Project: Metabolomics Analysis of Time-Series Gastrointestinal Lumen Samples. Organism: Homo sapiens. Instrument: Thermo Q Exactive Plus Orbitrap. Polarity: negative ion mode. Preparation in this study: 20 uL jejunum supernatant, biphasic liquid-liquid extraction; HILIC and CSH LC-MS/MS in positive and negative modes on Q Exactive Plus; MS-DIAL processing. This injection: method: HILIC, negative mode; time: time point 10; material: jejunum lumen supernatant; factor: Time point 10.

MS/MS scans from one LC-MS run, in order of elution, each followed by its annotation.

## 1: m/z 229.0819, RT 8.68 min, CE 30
[71.0124,87] C3H3O2-
[88.0390,66] C3H6NO2-
[113.0705,978] C5H9N2O-
[114.0547,547] C5H8NO2-
[115.0018,328] C4H3O4-
[139.1136,38]
[185.0916,708] C8H13N2O3- (loss of CO2)
[211.0708,89] C9H11N2O4- (loss of H2O)
[229.0821,999] C9H13N2O5- (precursor)
-> Ion formula C9H13N2O5-; adduct and structure open.

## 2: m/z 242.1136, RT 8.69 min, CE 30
[58.0285,65] C2H4NO-
[70.0282,309] C3H4NO-
[78.9575,451]
[109.0391,63] C5H5N2O-
[114.0544,999] C5H8NO2-
[127.0496,285] C5H7N2O2-
[137.9808,28]
[152.9950,160]
[158.8953,26]
[168.0414,495] C8H8O4-•
[242.1138,831] C10H16N3O4- (precursor)
-> Ion formula C10H16N3O4-; adduct and structure open. Likely class: Carboxylic acids and derivatives. May be an in-source fragment.

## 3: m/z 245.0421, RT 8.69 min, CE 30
[78.9574,251] O3P-
[132.9422,19]
[152.9942,650] C3H6O5P- (loss of C3H8O3)
[171.0051,303] C3H8O6P- (loss of C3H6O2)
[183.9694,27]
[245.0421,999] C6H14O8P- (precursor)
-> Ion formula C6H14O8P-; adduct and structure open.

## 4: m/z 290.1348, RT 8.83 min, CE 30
[74.0231,529] C2H4NO2-
[86.0232,29]
[103.0502,28]
[104.0338,323] C3H6NO3-
[129.1017,36] C6H13N2O-
[141.1017,87] C7H13N2O-
[155.0819,100] C7H11N2O2-
[185.0924,169] C8H13N2O3-
[186.1236,349] C8H16N3O2-
[198.1233,482] C9H16N3O2- (loss of C2H4O4)
[203.1028,162] C8H15N2O4- (loss of C3H5NO2)
[216.1337,42] C9H18N3O3- (loss of C2H2O3)
[228.1343,39] C10H18N3O3- (loss of CH2O3)
[230.1137,164]
[255.0886,24]
[260.1240,818] C10H18N3O5- (loss of CH2O)
[272.1247,27]
[290.1346,999] C11H20N3O6- (precursor)
-> Ion formula C11H20N3O6-; adduct and structure open.

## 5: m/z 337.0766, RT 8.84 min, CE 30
[59.0123,95] C2H3O2-
[71.0122,165] C3H3O2-
[72.9912,59]
[73.0281,14] C3H5O2-
[75.0072,200] C2H3O3-
[85.0279,118] C4H5O2-
[87.0071,82] C3H3O3-
[89.0226,18] C3H5O3-
[97.0280,31] C5H5O2-
[99.0070,64] C4H3O3-
[113.0228,258] C5H5O3-
[125.0226,19] C6H5O3-
[143.0333,20] C6H7O4-
[161.0443,192] C6H9O5-
[175.0238,15] C6H7O6-
[191.0536,15] C7H11O6-
[202.9620,14]
[337.0765,999] C12H17O11- (precursor)
-> C12H17O11-; most likely C12H18O11 as [M-H]-. No structure assigned. Likely class: Organooxygen compounds.

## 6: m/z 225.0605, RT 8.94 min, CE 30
[161.8434,111]
[179.0546,999] C6H11O6- (loss of CH2O2)
[197.1803,424]
[197.2016,391]
-> Ion formula C7H13O8-; adduct and structure open.

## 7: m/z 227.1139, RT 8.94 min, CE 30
[105.9915,30]
[112.0500,961] C4H6N3O-
[122.9417,27]
[131.0812,143] C5H11N2O2- (loss of C4H4N2O)
[181.1087,37]
[183.1244,61] C8H15N4O- (loss of CO2)
[209.1033,828] C9H13N4O2- (loss of H2O)
[227.1138,999] C9H15N4O3- (precursor)
-> Ion formula C9H15N4O3-; adduct and structure open. Another ion of the same compound would help confirm this.

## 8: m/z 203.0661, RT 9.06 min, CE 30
[71.0123,101] C3H3O2-
[87.0548,999] C3H7N2O-
[88.0388,838] C3H6NO2-
[114.0180,17]
[115.0021,319] C4H3O4- (loss of C3H8N2O)
[115.0863,105] C5H11N2O- (loss of C2O4)
[141.0653,44] C6H9N2O2- (loss of CH2O3)
[159.0760,618] C6H11N2O3- (loss of CO2)
[167.0454,80] C7H7N2O3- (loss of 2 H2O)
[185.0554,88] C7H9N2O4- (loss of H2O)
[203.0661,484] C7H11N2O5- (precursor)
-> Ion formula C7H11N2O5-; adduct and structure open.

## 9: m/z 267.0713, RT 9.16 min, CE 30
[57.0328,14]
[59.0123,179] C2H3O2-
[71.0122,225] C3H3O2-
[72.9912,18]
[75.0071,134] C2H3O3-
[85.0279,236] C4H5O2-
[87.0070,85] C3H3O3-
[89.0226,85] C3H5O3-
[95.0120,31] C5H3O2-
[96.1187,15]
[99.0072,80] C4H3O3-
[113.0227,491] C5H5O3-
[117.0176,20]
[175.0236,29] C6H7O6- (loss of C3H8O3)
[200.9965,22]
[207.0491,18]
[249.0596,78] C9H13O8- (loss of H2O)
[267.0713,999] C9H15O9- (precursor)
-> Ion formula C9H15O9-; adduct and structure open.

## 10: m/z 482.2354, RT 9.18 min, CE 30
[109.0393,36] C5H5N2O-
[110.0708,44] C5H8N3-
[127.0497,31] C5H7N2O2-
[154.0607,710] C6H8N3O2-
[169.0967,33] C8H13N2O2-
[181.1078,122] C8H13N4O-
[186.1235,96] C8H16N3O2-
[207.0876,111] C9H11N4O2-
[216.1338,32] C9H18N3O3-
[225.0982,29]
[238.1297,126]
[243.1447,113] C10H19N4O3-
[273.1556,38]
[346.9073,22]
[351.2122,28]
[408.2353,90]
[452.2245,80] C19H30N7O6- (loss of CH2O)
[482.2353,999] C20H32N7O7- (precursor)
-> C20H32N7O7-; most likely C20H33N7O7 as [M-H]-. No structure assigned.

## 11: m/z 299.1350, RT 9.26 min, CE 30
[73.0279,49] C3H5O2-
[98.0344,47] C3H4N3O-
[131.0811,73] C5H11N2O2-
[156.0768,58] C6H10N3O2-
[166.0611,72] C7H8N3O2-
[184.0719,39]
[195.0873,397] C8H11N4O2-
[207.0871,141] C9H11N4O2- (loss of C3H8O3)
[241.1289,66] C10H17N4O3- (loss of C2H2O2)
[281.1241,351] C12H17N4O4- (loss of H2O)
[299.1352,999] C12H19N4O5- (precursor)
-> Tentative composition C12H19N4O5-.
Chance of each structure for C12H20N4O5 [M-H]-: 22% Gln-Gly-Pro, NC(=O)CCC(N)C(=O)NCC(=O)N1CCCC1C(=O)O; 8% Asn-Ala-Pro, CC(NC(=O)C(N)CC(N)=O)C(=O)N1CCCC1C(=O)O; 5% Pro-Gln-Gly, NC(=O)CCC(NC(=O)C1CCCN1)C(=O)NCC(=O)O; 65% not listed

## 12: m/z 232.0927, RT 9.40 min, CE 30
[70.0282,394] C3H4NO-
[73.0392,857] C2H5N2O-
[96.0075,957] C4H2NO2-
[99.9242,872]
[100.9318,237]
[114.0181,941] C4H4NO3-
[115.9191,697]
[116.9269,469]
[131.0445,345] C4H7N2O3-
[144.9217,260]
[157.9294,241]
[170.0556,921] C6H8N3O3- (loss of C2H6O2)
[175.9404,653]
[186.9328,400]
[187.9402,633]
[188.0665,529] C6H10N3O4- (loss of C2H4O)
[214.0824,283] C8H12N3O4- (loss of H2O)
[232.0929,999] C8H14N3O5- (precursor)
-> C8H14N3O5-; most likely C8H15N3O5 as [M-H]-. No structure assigned. Likely class: Carboxylic acids and derivatives.
Chance of each structure for C8H15N3O5 [M-H]-: 48% Thr-Asn, CC(O)C(N)C(=O)NC(CC(N)=O)C(=O)O; 52% not listed

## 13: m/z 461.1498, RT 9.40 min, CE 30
[59.0124,387] C2H3O2-
[71.0123,325] C3H3O2-
[89.0231,322] C3H5O3-
[90.0248,51]
[101.0229,296] C4H5O3-
[113.0227,93] C5H5O3-
[119.0334,54] C4H7O4-
[179.0554,88] C6H11O6-
[273.0881,43]
[279.9881,48]
[285.2898,47]
[415.1441,999] C15H27O13- (loss of CH2O2)
-> Ion formula C16H29O15-; adduct and structure open.

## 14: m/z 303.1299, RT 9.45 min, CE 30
[70.0283,51] C3H4NO-
[96.0077,367] C4H2NO2-
[113.0341,50] C4H5N2O2-
[114.0178,507] C4H4NO3-
[131.0450,219] C4H7N2O3-
[144.0763,999] C5H10N3O2-
[156.0781,46]
[177.0573,49]
[188.1034,211]
[259.1048,80]
[273.1183,69] C10H17N4O5- (loss of CH2O)
[294.1906,42]
[303.1299,972] C11H19N4O6- (precursor)
-> Ion formula C11H19N4O6-; adduct and structure open.

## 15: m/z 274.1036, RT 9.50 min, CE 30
[56.0450,63]
[99.9242,250]
[115.9192,118]
[116.9273,129]
[127.0499,404] C5H7N2O2-
[128.0343,246] C5H6NO3-
[145.0605,999] C5H9N2O3-
[194.0923,108] C9H12N3O2- (loss of CH4O4)
[212.1022,101] C9H14N3O3- (loss of CH2O3)
[224.2454,77]
[238.0822,252] C10H12N3O4- (loss of 2 H2O)
[256.0943,563]
[274.1040,403] C10H16N3O6- (precursor)
-> Ion formula C10H16N3O6-; adduct and structure open. Likely class: Carboxylic acids and derivatives.

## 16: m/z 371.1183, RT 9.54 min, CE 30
[62.9338,39]
[101.0044,38]
[161.0442,93] C6H9O5-
[179.0545,999] C6H11O6-
[191.0546,429] C7H11O6-
[197.1874,374]
[304.2057,72]
-> Ion formula C13H23O12-; adduct and structure open.

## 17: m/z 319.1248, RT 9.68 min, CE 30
[56.9749,48]
[59.9375,51]
[70.0281,75]
[72.9890,54]
[83.9013,48]
[96.0078,427] C4H2NO2-
[104.0326,57]
[114.0181,453] C4H4NO3-
[130.0609,999] C4H8N3O2-
[131.0446,662] C4H7N2O3-
[142.0610,57] C5H8N3O2-
[160.0711,621] C5H10N3O3-
[200.8764,56]
[216.8015,52]
[221.9575,53]
[257.0879,82]
[275.0990,941]
[319.1259,445] C11H19N4O7- (precursor)
-> C11H19N4O7-; most likely C11H20N4O7 as [M-H]-. No structure assigned. Likely class: Polypeptides.
Chance of each structure for C11H20N4O7 [M-H]-: 44% Ser-Thr-Asn, CC(O)C(NC(=O)C(N)CO)C(=O)NC(CC(N)=O)C(=O)O; 4% Thr-Ser-Asn, CC(O)C(N)C(=O)NC(CO)C(=O)NC(CC(N)=O)C(=O)O; 52% not listed

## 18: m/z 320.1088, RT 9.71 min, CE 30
[82.0533,62]
[111.0364,69]
[113.0346,392] C4H5N2O2-
[124.1089,64]
[128.0343,64] C5H6NO3-
[131.0452,70] C4H7N2O3-
[167.0450,163] C7H7N2O3-
[179.0897,72]
[184.0724,112] C9H12O4-•
[205.0812,78] C7H13N2O5-
[211.0347,999] C8H7N2O5-
[228.0616,383]
[241.0456,263] C9H9N2O6- (loss of C2H9NO2)
[241.1929,73]
[255.0624,90]
[258.0729,151]
[285.0724,276]
[302.0981,472] C11H16N3O7- (loss of H2O)
-> Ion formula C11H18N3O8-; adduct and structure open.

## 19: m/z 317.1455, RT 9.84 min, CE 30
[67.0285,94] C3H3N2-
[112.0385,26] C5H6NO2-
[112.0496,33] C4H6N3O-
[131.0812,125] C5H11N2O2-
[141.0653,22] C6H9N2O2-
[164.8134,19]
[185.0554,360] C7H9N2O4-
[199.2395,71]
[202.0825,186]
[227.1136,83] C9H15N4O3- (loss of C3H6O3)
[299.1353,360]
[317.1454,999] C12H21N4O6- (precursor)
-> C12H21N4O6-; most likely C12H22N4O6 as [M-H]-. No structure assigned.
Chance of each structure for C12H22N4O6 [M-H]-: 50% Imidazolone A, NC(CCCN=C1NC(=O)C(CC(O)C(O)CO)N1)C(=O)O; 6% CC1(O)NC(=NCCCC(N)C(=O)O)NC(C)(C(=O)O)C1O; 6% NC1=NC(CC(O)C(O)CO)C(=O)N1CCCC(N)C(=O)O; 5% N=C1NC(=O)C(CC(O)C(O)CO)N1CCCC(N)C(=O)O; 33% not listed

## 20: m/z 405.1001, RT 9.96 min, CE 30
[191.0548,999] C7H11O6-
[201.2288,10]
[209.0409,11]
[243.1527,16]
[405.1002,360] C14H22NaO12- (precursor)
-> Ion formula C14H22NaO12-; adduct and structure open. Another ion of the same compound would help confirm this.

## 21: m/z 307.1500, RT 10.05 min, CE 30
[101.0228,66] C4H5O3-
[145.0967,999] C6H13N2O2-
[157.0975,15]
[187.1075,70] C8H15N2O3-
[191.0552,11]
[217.1183,152] C9H17N2O4- (loss of C3H6O3)
[229.1173,16]
[247.1295,12]
[307.1500,35] C12H23N2O7- (precursor)
-> Ion formula C12H23N2O7-; adduct and structure open.

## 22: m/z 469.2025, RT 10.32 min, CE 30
[59.0123,31]
[73.0279,32]
[101.0229,53] C4H5O3-
[123.0309,49]
[124.0387,61] C6H6NO2-
[125.0229,96] C6H5O3-
[126.0545,340] C6H8NO2-
[143.0811,116] C6H11N2O2-
[145.0966,411] C6H13N2O2-
[187.1076,256] C8H15N2O3-
[192.1018,143] C11H14NO2-
[201.1228,58] C9H17N2O3-
[229.1183,999] C10H17N2O4-
[235.1060,99] C12H15N2O3-
[253.1184,606] C12H17N2O4-
[271.1291,559]
[289.1397,505]
[469.2021,314] C18H33N2O12- (precursor)
-> C18H33N2O12-; most likely C18H34N2O12 as [M-H]-. No structure assigned.
Chance of each structure for C18H34N2O12 [M-H]-: 21% NC(CCCCNCC(=O)C(O)C(OC1OC(CO)C(O)C(O)C1O)C(O)CO)C(=O)O; 10% NC(CCCCNCC1(O)OCC(O)C(OC2OC(CO)C(O)C(O)C2O)C1O)C(=O)O; 69% not listed
